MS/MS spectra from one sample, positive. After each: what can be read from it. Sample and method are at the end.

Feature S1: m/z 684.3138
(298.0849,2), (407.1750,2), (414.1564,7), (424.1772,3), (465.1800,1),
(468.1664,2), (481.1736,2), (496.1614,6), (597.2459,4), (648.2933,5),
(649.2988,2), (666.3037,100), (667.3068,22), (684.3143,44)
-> Ion C34H41F3N7O5+; neutral C34H40F3N7O5, RDBE 17; structure open. It comes off at 1.7 min.
Annotated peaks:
- 684.3143 = C34H41F3N7O5+ precursor
- 666.3037 = C34H39F3N7O4+ (loss of H2O)
- 648.2933 = C34H37F3N7O3+ (loss of 2 H2O)
- 496.1614 = C25H21F3N5O3+

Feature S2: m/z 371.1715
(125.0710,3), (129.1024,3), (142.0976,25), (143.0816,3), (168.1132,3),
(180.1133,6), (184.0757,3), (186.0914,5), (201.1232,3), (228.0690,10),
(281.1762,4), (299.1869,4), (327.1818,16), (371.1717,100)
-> Composition C19H23N4O4+; not identified further. Another ion of the same compound would help confirm this. (p = 0.93). It comes off at 1.9 min.
Annotated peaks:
- 371.1717 = C19H23N4O4+ precursor
- 327.1818 = C18H23N4O2+ (loss of CO2)
- 299.1869 = C17H23N4O+ (loss of C2O3)
- 281.1762 = C17H21N4+ (loss of C2H2O4)
- 201.1232 = C9H17N2O3+
- 186.0914 = C12H12NO+
- 184.0757 = C12H10NO+
- 180.1133 = C9H14N3O+
- 168.1132 = C8H14N3O+
- 143.0816 = C6H11N2O2+
- 142.0976 = C6H12N3O+
- 129.1024 = C6H13N2O+
- 125.0710 = C6H9N2O+

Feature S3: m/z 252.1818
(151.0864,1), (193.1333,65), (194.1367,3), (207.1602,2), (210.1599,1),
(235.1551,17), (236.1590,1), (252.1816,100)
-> Composition C12H22N5O+; not identified further. (p = 0.99). It comes off at 1.9 min.
Annotated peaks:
- 252.1816 = C12H22N5O+ precursor
- 235.1551 = C12H19N4O+ (loss of NH3)
- 193.1333 = C11H17N2O+ (loss of CH5N3)

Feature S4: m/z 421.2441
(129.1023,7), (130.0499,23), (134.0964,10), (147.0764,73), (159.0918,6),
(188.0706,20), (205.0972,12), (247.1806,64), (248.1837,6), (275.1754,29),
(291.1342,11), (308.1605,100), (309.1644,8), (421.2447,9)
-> C21H33N4O5+; most likely C21H32N4O5 as [M+H]+. No structure assigned. (p = 0.96). It comes off at 1.9 min.
Annotated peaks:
- 421.2447 = C21H33N4O5+ precursor
- 308.1605 = C15H22N3O4+
- 291.1342 = C15H19N2O4+
- 275.1754 = C16H23N2O2+
- 247.1806 = C15H23N2O+
- 205.0972 = C11H13N2O2+
- 188.0706 = C11H10NO2+
- 159.0918 = C10H11N2+
- 147.0764 = C5H11N2O3+
- 134.0964 = C9H12N+
- 130.0499 = C5H8NO3+
- 129.1023 = C6H13N2O+

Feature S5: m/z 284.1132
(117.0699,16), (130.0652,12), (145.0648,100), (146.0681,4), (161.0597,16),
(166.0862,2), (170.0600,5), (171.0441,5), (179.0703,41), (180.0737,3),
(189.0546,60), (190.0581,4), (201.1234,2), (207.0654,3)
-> C13H18NO6+; most likely C13H14O6 as [M+NH4]+. No structure assigned. (p = 0.96). It comes off at 1.7 min.
Annotated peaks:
- 189.0546 = C11H9O3+ (loss of C2H9NO3)
- 179.0703 = C10H11O3+
- 171.0441 = C11H7O2+
- 170.0600 = C11H8NO+
- 161.0597 = C10H9O2+
- 145.0648 = C10H9O+
- 117.0699 = C9H9+

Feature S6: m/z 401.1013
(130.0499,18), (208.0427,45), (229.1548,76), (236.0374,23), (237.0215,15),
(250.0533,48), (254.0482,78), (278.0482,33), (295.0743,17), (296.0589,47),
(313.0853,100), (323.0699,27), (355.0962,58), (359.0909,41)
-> C16H21N2O8S+; most likely C16H20N2O8S as [M+H]+. No structure assigned. (p = 0.98). It comes off at 1.8 min.
Annotated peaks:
- 359.0909 = C14H19N2O7S+ (loss of C2H2O)
- 355.0962 = C15H19N2O6S+ (loss of CH2O2)
- 323.0699 = C14H15N2O5S+ (loss of C2H6O3)
- 313.0853 = C13H17N2O5S+ (loss of C3H4O3)
- 296.0589 = C13H14NO5S+
- 295.0743 = C13H15N2O4S+
- 278.0482 = C13H12NO4S+
- 254.0482 = C11H12NO4S+
- 250.0533 = C12H12NO3S+
- 237.0215 = C11H9O4S+
- 236.0374 = C11H10NO3S+
- 208.0427 = C10H10NO2S+
- 130.0499 = C5H8NO3+
Ranked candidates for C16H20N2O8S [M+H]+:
- CC(=O)NC(CSc1cc(CC(NC(C)=O)C(=O)O)cc(O)c1O)C(=O)O (in silico) (0.07)
- CC(=O)NC(CSc1c(CC(NC(C)=O)C(=O)O)ccc(O)c1O)C(=O)O (in silico) (0.03)
- other (0.90)

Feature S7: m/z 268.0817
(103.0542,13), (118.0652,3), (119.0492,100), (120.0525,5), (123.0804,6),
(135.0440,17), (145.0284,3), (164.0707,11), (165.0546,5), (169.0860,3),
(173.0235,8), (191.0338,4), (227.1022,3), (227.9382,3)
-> C12H14NO6+; most likely C12H13NO6 as [M+H]+. No structure assigned. (p = 0.79). It comes off at 0.6 min.
Annotated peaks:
- 165.0546 = C9H9O3+
- 164.0707 = C9H10NO2+
- 135.0440 = C8H7O2+
- 123.0804 = C8H11O+
- 119.0492 = C8H7O+
- 103.0542 = C8H7+

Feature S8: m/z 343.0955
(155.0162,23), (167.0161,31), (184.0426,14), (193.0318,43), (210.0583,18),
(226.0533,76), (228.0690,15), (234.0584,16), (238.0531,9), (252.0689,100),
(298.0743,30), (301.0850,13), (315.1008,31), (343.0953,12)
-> C14H19N2O6S+; most likely C14H18N2O6S as [M+H]+. No structure assigned. Likely class: Carboxylic acids and derivatives. (p = 0.98). It comes off at 1.8 min.
Annotated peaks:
- 343.0953 = C14H19N2O6S+ precursor
- 315.1008 = C13H19N2O5S+ (loss of CO)
- 301.0850 = C12H17N2O5S+ (loss of C2H2O)
- 298.0743 = C13H16NO5S+ (loss of CH3NO)
- 252.0689 = C12H14NO3S+ (loss of C2H5NO3)
- 238.0531 = C11H12NO3S+
- 234.0584 = C12H12NO2S+
- 228.0690 = C10H14NO3S+
- 226.0533 = C10H12NO3S+
- 210.0583 = C10H12NO2S+
- 193.0318 = C10H9O2S+
- 184.0426 = C8H10NO2S+
- 167.0161 = C8H7O2S+
- 155.0162 = C7H7O2S+
Ranked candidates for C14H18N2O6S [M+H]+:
- CC(=O)NCCc1cc(O)c(O)c(SCC(NC=O)C(=O)O)c1 (in silico) (0.13)
- CC(=O)NC(CSc1cc(CCNC=O)cc(O)c1O)C(=O)O (in silico) (0.05)
- other (0.82)

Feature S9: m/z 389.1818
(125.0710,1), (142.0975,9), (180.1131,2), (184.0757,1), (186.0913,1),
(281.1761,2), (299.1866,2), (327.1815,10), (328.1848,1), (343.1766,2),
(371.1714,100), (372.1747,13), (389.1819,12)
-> Composition C19H25N4O5+; not identified further. (p = 0.96). It comes off at 1.9 min.
Annotated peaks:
- 389.1819 = C19H25N4O5+ precursor
- 371.1714 = C19H23N4O4+ (loss of H2O)
- 327.1815 = C18H23N4O2+ (loss of CH2O3)
- 142.0975 = C6H12N3O+

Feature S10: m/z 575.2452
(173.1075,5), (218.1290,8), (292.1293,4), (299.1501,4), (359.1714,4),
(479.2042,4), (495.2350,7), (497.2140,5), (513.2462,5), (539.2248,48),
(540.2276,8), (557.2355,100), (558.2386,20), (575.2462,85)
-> Level 4: C28H28F2N10O2 | [M+H]+. It comes off at 1.6 min.
Annotated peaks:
- 575.2462 = C28H29F2N10O2+ precursor
- 557.2355 = C28H27F2N10O+ (loss of H2O)
- 539.2248 = C28H25F2N10+ (loss of 2 H2O)
- 513.2462 = C26H29N10O2+ (loss of C2F2)
- 497.2140 = C25H25N10O2+ (loss of C3H4F2)
- 292.1293 = C15H14N7+

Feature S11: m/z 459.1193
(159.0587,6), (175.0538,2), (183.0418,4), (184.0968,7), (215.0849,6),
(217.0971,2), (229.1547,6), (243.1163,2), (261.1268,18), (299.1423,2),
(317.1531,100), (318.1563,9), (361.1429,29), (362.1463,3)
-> C15H28N2O10PS+; most likely C15H27N2O10PS as [M+H]+. No structure assigned. (p = 0.91). It comes off at 1.8 min.
Annotated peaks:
- 361.1429 = C15H25N2O6S+ (loss of H3PO4)
- 317.1531 = C14H25N2O4S+
- 261.1268 = C11H21N2O3S+
- 229.1547 = C11H21N2O3+
- 215.0849 = C9H15N2O2S+
- 184.0968 = C9H14NO3+
- 159.0587 = C6H11N2OS+
Ranked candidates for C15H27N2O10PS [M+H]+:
- CC(C(=O)O)C(=O)SCCNC(=O)CCNC(=O)C(O)C(C)(C)COP(=O)(O)O (0.17)
- other (0.83)

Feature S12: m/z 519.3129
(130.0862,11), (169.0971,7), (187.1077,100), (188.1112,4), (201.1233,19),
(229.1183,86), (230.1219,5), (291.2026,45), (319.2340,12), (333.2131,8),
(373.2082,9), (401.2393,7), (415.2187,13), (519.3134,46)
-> C22H43N6O8+; most likely C22H42N6O8 as [M+H]+. No structure assigned. (p = 0.99). It comes off at 1.6 min.
Annotated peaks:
- 519.3134 = C22H43N6O8+ precursor
- 415.2187 = C18H31N4O7+
- 401.2393 = C18H33N4O6+
- 373.2082 = C16H29N4O6+
- 333.2131 = C14H29N4O5+
- 319.2340 = C14H31N4O4+
- 291.2026 = C12H27N4O4+
- 229.1183 = C10H17N2O4+
- 201.1233 = C9H17N2O3+
- 187.1077 = C8H15N2O3+
- 169.0971 = C8H13N2O2+
- 130.0862 = C6H12NO2+

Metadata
Organism or sample type: Streptomyces sp.
Mass spectrometer: Q Exactive
Method: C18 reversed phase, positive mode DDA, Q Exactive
Medium: ISP-2 agar
Extract: methanol
Material: culture extract
Time: 14 days
Project: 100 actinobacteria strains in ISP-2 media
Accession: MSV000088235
